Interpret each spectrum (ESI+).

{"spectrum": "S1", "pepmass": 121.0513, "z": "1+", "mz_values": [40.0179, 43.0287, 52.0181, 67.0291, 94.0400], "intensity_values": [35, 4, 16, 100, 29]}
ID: Neutral formula C5H4N4 ([M+H]+); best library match Purine, SMILES c1ncc2nc[nH]c2n1. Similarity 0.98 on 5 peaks. RT = 3.2 min.
Fragment ions: m/z 94.0400 C4H4N3+ loss of HCN; m/z 67.0291 C3H3N2+ loss of C2H2N2; m/z 52.0181 C3H2N+ loss of C2H3N3; m/z 40.0179 C2H2N+ loss of C3H3N3

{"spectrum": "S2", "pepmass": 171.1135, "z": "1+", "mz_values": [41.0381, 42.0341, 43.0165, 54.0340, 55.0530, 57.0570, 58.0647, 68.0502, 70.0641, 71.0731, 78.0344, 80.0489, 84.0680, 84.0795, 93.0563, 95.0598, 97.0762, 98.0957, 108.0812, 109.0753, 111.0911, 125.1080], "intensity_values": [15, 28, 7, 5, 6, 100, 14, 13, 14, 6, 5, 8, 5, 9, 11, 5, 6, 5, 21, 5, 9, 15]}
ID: Likely formula C8H14N2O2 ([M+H]+, ion C8H15N2O2+). Estimated probability 0.95. RT = 5.7 min.
Fragment ions: m/z 125.1080 C7H13N2+ loss of CH2O2; m/z 111.0911 C6H11N2+ loss of C2H4O2; m/z 109.0753 C6H9N2+ loss of C2H6O2; m/z 108.0812 C7H10N+ loss of CH5NO2; m/z 98.0957 C6H12N+ loss of C2H3NO2; m/z 97.0762 C5H9N2+ loss of C3H6O2; m/z 95.0598 C5H7N2+ loss of C3H8O2; m/z 93.0563 C6H7N+•; m/z 80.0489 C5H6N+ loss of C3H9NO2; m/z 78.0344 C5H4N+ loss of C3H11NO2; m/z 70.0641 C4H8N+; m/z 68.0502 C4H6N+; m/z 58.0647 C3H8N+; m/z 54.0340 C3H4N+; m/z 42.0341 C2H4N+; m/z 41.0381 C3H5+

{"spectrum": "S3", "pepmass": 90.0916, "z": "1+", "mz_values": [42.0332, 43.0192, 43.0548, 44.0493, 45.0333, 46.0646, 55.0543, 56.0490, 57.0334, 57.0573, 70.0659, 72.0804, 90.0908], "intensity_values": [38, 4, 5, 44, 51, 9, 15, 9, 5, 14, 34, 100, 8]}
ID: The ion is C4H12NO+. Estimated probability 1.00. RT = 9.3 min.
Fragment ions: m/z 90.0908 C4H12NO+ (precursor); m/z 72.0804 C4H10N+ loss of H2O; m/z 56.0490 C3H6N+ loss of CH6O; m/z 55.0543 C4H7+ loss of H2O + NH3; m/z 46.0646 C2H8N+ loss of C2H4O; m/z 45.0333 C2H5O+ loss of C2H7N; m/z 44.0493 C2H6N+ loss of C2H6O; m/z 43.0548 C3H7+ loss of CH5NO; m/z 42.0332 C2H4N+ loss of C2H8O

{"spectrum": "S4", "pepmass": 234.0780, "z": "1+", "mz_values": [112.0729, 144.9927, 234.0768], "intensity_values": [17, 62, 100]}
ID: Likely formula C7H17NO4S ([M+Na]+, ion C7H17NNaO4S+). Estimated probability 0.99. RT = 13.7 min.
Ranked candidates for C7H17NO4S [M+Na]+: C[N+](C)(CCO)CCCS(=O)(=O)[O-], p=0.23; something else, p=0.77
Fragment ions: m/z 234.0768 C7H17NNaO4S+ (precursor); m/z 144.9927 C3H6NaO3S+ loss of C4H11NO; m/z 112.0729 C4H11NNaO+

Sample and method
Source: Mus musculus
MS platform: Agilent 6545 series quadrupole
Mouse group: C
Strain: C57BL/6
Time: day 8
Material: feces
Data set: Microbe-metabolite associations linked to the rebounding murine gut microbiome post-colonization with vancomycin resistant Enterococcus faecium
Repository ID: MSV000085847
